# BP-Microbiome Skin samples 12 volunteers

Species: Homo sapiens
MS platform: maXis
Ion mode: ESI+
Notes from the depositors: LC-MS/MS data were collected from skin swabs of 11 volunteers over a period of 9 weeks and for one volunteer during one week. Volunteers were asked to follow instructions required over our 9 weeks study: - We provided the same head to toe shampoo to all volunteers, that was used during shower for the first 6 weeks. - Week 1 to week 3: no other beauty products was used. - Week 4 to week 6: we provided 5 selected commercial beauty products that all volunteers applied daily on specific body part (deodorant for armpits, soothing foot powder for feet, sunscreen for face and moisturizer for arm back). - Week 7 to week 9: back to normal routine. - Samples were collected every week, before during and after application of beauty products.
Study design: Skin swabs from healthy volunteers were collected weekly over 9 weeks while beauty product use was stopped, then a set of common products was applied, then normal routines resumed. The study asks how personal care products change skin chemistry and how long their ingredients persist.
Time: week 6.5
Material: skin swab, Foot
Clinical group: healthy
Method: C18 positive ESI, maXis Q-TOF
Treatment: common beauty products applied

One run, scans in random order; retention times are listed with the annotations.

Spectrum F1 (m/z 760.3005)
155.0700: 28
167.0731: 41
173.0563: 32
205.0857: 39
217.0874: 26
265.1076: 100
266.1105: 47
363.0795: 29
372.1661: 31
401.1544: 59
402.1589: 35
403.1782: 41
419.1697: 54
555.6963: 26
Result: Composition C34H50NO18+; not identified further. Eluted at 166 s.
Peaks: 155.0700 C8H11O3+; 205.0857 C12H13O3+; 217.0874 C13H13O3+; 265.1076 C14H17O5+; 372.1661 C17H26NO8+; 401.1544 C29H21O2+; 402.1589 C14H28NO12+; 419.1697 C22H27O8+

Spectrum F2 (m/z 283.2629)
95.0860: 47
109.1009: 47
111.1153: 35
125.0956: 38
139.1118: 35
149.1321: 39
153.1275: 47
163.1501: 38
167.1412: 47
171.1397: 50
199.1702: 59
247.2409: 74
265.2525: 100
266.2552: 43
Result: Composition C18H35O2+; not identified further. May be an in-source fragment. Eluted at 478 s.
Peaks: 95.0860 C7H11+ (C11H24O2 lost); 109.1009 C8H13+ (C10H22O2 lost); 111.1153 C8H15+ (C10H20O2 lost); 125.0956 C8H13O+ (C10H22O lost); 139.1118 C9H15O+ (C9H20O lost); 149.1321 C11H17+ (C7H18O2 lost); 153.1275 C10H17O+ (C8H18O lost); 199.1702 C12H23O2+ (C6H12 lost); 247.2409 C18H31+ (2 H2O lost); 265.2525 C18H33O+ (H2O lost)

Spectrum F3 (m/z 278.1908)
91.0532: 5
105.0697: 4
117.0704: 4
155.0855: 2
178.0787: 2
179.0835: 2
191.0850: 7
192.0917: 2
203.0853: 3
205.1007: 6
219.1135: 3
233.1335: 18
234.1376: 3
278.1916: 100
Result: Composition C20H24N+; not identified further. Eluted at 254 s.
Peaks: 91.0532 C7H7+ (C13H17N lost); 105.0697 C8H9+ (C12H15N lost); 117.0704 C9H9+ (C11H15N lost); 155.0855 C12H11+ (C8H13N lost); 191.0850 C15H11+ (C5H13N lost); 205.1007 C16H13+ (C4H11N lost); 233.1335 C18H17+ (C2H7N lost); 278.1916 C20H24N+ precursor

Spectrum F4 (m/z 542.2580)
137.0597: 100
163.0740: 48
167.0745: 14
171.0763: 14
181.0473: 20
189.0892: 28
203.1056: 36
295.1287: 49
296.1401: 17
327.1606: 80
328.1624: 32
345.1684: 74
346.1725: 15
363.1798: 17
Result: Composition C26H40NO11+; not identified further. Class: Lignan glycosides. Eluted at 183 s.
Peaks: 137.0597 C8H9O2+; 163.0740 C10H11O2+; 189.0892 C12H13O2+; 203.1056 C13H15O2+; 345.1684 C20H25O5+ (C6H15NO6 lost); 363.1798 C20H27O6+ (C6H13NO5 lost)

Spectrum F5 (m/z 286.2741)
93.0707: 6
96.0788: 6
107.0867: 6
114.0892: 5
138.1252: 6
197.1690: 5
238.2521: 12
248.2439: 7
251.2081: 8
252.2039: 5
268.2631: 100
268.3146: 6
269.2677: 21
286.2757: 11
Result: Ion C17H36NO2+, likely [M+H]+ of C17H35NO2; structure open. Eluted at 321 s.
Peaks: 93.0707 C7H9+ (C10H27NO2 lost); 107.0867 C8H11+ (C9H25NO2 lost); 238.2521 C16H32N+ (CH4O2 lost); 268.2631 C17H34NO+ (H2O lost); 286.2757 C17H36NO2+ precursor

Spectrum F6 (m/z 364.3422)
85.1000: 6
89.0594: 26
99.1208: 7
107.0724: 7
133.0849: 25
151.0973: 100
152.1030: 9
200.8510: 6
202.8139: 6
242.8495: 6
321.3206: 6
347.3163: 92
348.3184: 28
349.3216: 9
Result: Ion C20H46NO4+, likely [M+NH4]+ of C20H42O4; structure open. Class: Organooxygen compounds. Eluted at 457 s.
Peaks: 85.1000 C6H13+; 151.0973 C6H15O4+; 347.3163 C20H43O4+ (NH3 lost)
Possible structures for C20H42O4 [M+NH4]+ (probability): 2-[2-(2-tetradecoxyethoxy)ethoxy]ethanol, CCCCCCCCCCCCCCOCCOCCOCCO, p=0.47; other, p=0.53

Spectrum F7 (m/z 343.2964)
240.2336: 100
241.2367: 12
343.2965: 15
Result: Composition C19H39N2O3+; not identified further. Class: Carboxylic acids and derivatives. Eluted at 286 s.
Peaks: 240.2336 C15H30NO+ (C4H9NO2 lost); 343.2965 C19H39N2O3+ precursor

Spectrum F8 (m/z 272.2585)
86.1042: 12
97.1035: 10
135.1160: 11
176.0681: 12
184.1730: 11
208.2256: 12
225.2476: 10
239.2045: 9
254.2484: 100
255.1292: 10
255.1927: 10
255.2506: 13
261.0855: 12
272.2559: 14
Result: Composition C16H34NO2+; not identified further. Eluted at 303 s.
Peaks: 135.1160 C10H15+ (C6H19NO2 lost); 254.2484 C16H32NO+ (H2O lost); 272.2559 C16H34NO2+ precursor

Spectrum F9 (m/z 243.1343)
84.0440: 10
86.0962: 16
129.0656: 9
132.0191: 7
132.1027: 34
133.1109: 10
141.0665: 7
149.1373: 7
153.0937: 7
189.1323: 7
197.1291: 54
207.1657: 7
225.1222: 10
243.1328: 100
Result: Ion C11H19N2O4+, likely [M+H]+ of C11H18N2O4; structure open. Eluted at 149 s.
Peaks: 84.0440 C4H6NO+ (C7H13NO3 lost); 86.0962 C5H12N+ (C6H7NO4 lost); 129.0656 C5H9N2O2+ (C6H10O2 lost); 132.1027 C6H14NO2+ (C5H5NO2 lost); 141.0665 C6H9N2O2+ (C5H10O2 lost); 197.1291 C10H17N2O2+ (CH2O2 lost); 225.1222 C11H17N2O3+ (H2O lost); 243.1328 C11H19N2O4+ precursor
Possible structures for C11H18N2O4 [M+H]+ (probability): Pyroglutamylleucine, CC(C)CC(NC(=O)C1CCC(=O)N1)C(=O)O, p=0.38; PyroglutamylIsoleucine, CCC(C)C(NC(=O)C1CCC(=O)N1)C(=O)O, p=0.20; 2-[(5-oxopyrrolidine-2-carbonyl)amino]hexanoic acid, CCCCC(NC(=O)C1CCC(=O)N1)C(=O)O, p=0.04; other, p=0.38

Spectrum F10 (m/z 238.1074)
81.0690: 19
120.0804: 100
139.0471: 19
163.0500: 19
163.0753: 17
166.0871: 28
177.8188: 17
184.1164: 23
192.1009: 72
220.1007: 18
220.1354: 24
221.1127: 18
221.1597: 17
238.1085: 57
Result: Ion C12H16NO4+, likely [M+H]+ of C12H15NO4; structure open. Eluted at 175 s.
Peaks: 81.0690 C6H9+ (C6H7NO4 lost); 120.0804 C8H10N+ (C4H6O4 lost); 163.0753 C10H11O2+ (C2H5NO2 lost); 166.0871 C9H12NO2+ (C3H4O2 lost); 192.1009 C11H14NO2+ (CH2O2 lost); 238.1085 C12H16NO4+ precursor
Possible structures for C12H15NO4 [M+H]+ (probability): N-lactoyl-phenylalanine, CC(O)C(=O)NC(Cc1ccccc1)C(=O)O, p=0.43; 2-[(2-methoxyacetyl)amino]-3-phenylpropanoic acid, COCC(=O)NC(Cc1ccccc1)C(=O)O, p=0.06; 3-hydroxypropionyl phenylalanine, O=C(CCO)NC(Cc1ccccc1)C(=O)O, p=0.04; 2-(ethoxycarbonylamino)-3-phenylpropanoic acid, CCOC(=O)NC(Cc1ccccc1)C(=O)O, p=0.03; other, p=0.44

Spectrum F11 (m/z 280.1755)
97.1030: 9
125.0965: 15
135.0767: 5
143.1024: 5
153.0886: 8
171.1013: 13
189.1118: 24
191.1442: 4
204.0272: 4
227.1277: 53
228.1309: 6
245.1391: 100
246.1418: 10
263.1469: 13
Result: Ion C12H26NO6+, likely [M+NH4]+ of C12H22O6; structure open. Eluted at 185 s.
Peaks: 125.0965 C8H13O+ (C4H13NO5 lost); 171.1013 C9H15O3+ (C3H11NO3 lost); 189.1118 C9H17O4+ (C3H9NO2 lost); 227.1277 C12H19O4+ (2 H2O + NH3 lost); 245.1391 C12H21O5+ (H2O + NH3 lost); 263.1469 C12H23O6+ (NH3 lost)

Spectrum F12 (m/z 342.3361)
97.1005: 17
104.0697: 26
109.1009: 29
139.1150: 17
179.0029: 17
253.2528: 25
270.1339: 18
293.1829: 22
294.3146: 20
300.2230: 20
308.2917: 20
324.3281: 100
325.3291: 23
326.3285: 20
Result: Composition C21H44NO2+; not identified further. Eluted at 394 s.
Peaks: 97.1005 C7H13+; 104.0697 C4H10NO2+; 109.1009 C8H13+; 253.2528 C17H33O+ (C4H11NO lost); 294.3146 C20H40N+ (CH4O2 lost); 308.2917 C20H38NO+ (CH6O lost); 324.3281 C21H42NO+ (H2O lost)
